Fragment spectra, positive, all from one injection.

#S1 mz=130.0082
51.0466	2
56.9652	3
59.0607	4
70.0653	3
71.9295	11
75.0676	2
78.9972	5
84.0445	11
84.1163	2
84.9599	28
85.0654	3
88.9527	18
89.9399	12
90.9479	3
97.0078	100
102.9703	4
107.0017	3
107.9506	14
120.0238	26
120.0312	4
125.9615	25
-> Unknown. Elutes at 345 s.

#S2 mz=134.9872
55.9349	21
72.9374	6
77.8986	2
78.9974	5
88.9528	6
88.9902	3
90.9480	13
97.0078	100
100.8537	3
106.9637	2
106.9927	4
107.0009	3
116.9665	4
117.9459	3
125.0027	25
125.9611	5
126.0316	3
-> Not annotated. Elutes at 324 s.

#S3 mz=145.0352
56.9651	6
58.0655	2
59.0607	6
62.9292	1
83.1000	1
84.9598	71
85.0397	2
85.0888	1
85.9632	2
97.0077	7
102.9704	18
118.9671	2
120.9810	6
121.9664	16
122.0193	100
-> No annotation. Elutes at 372 s.

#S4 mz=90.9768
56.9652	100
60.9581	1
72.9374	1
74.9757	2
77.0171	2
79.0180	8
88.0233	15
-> Unknown. Elutes at 299 s.

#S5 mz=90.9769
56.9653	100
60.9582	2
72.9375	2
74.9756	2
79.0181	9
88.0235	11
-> No annotation. Elutes at 321 s.

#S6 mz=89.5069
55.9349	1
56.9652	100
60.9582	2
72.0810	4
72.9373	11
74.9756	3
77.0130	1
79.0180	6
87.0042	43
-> Not annotated. Elutes at 384 s.

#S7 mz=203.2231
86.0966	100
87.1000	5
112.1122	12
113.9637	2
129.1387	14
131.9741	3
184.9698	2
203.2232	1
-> Ion C10H27N4+, likely [M+H]+ of C10H26N4; structure open. Class: Organonitrogen compounds. Elutes at 300 s.
Assigned peaks: 203.2232: C10H27N4+ precursor | 129.1387: C7H17N2+ | 86.0966: C5H12N+
Candidates for C10H26N4 [M+H]+, with the chance of each: Spermine, NCCCNCCCCNCCCN 0.17 | not listed 0.83

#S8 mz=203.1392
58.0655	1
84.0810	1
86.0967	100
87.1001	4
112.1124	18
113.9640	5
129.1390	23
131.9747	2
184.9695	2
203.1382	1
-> Ion C9H19N2O3+, likely [M+H]+ of C9H18N2O3; structure open. Class: Carboxylic acids and derivatives. Elutes at 299 s.
Assigned peaks: 203.1382: C9H19N2O3+ precursor | 129.1390: C7H17N2+ | 112.1124: C7H14N+ | 86.0967: C5H12N+

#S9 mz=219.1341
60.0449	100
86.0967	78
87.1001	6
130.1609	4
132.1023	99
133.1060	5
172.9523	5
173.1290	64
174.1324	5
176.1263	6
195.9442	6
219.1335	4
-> Serylleucine, C9H18N2O4, [M+H]+, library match (level 2). SMILES CC(C)CC(NC(=O)C(N)CO)C(=O)O Stereochemistry is not determined. Compound class: Carboxylic acids and derivatives. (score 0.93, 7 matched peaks). Elutes at 343 s.
Assigned peaks: 219.1335: C9H19N2O4+ precursor | 173.1290: C8H17N2O2+ | 132.1023: C6H14NO2+ | 86.0967: C5H12N+ | 60.0449: C2H6NO+

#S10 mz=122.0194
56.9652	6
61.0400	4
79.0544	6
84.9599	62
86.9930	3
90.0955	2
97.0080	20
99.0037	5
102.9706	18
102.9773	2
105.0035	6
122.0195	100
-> Not annotated. Elutes at 335 s.

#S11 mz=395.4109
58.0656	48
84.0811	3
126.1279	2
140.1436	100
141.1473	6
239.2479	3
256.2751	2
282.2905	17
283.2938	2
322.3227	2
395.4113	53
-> HALS: 61260-55-7, C24H50N4, [M+H]+, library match (level 2). SMILES CC1(C)CC(NCCCCCCNC2CC(C)(C)NC(C)(C)C2)CC(C)(C)N1. Belongs to Organoheterocyclic compounds. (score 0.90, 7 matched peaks). Elutes at 367 s.
Assigned peaks: 395.4113: C24H51N4+ precursor | 322.3227: C20H40N3+ | 282.2905: C17H36N3+ | 256.2751: C15H34N3+ | 239.2479: C15H31N2+ | 140.1436: C9H18N+ | 126.1279: C8H16N+ | 84.0811: C5H10N+ tetrahydropyridinium (piperidine type) | 58.0656: C3H8N+

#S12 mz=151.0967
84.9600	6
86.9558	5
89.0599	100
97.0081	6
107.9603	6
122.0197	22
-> Ion C6H15O4+, likely [M+H]+ of C6H14O4; structure open. Elutes at 257 s.
Assigned peaks: 89.0599: C4H9O2+
Candidates for C6H14O4 [M+H]+, with the chance of each: Triethylene glycol, OCCOCCOCCO 0.46 | not listed 0.54

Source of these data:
Method: positive mode, data-dependent MS2, Q Exactive
Run type: pooled QC
Dataset: Metabolomics Workbench ST000288 - GNPS - Metabolomic profiling of AML Cell Lines
Accession: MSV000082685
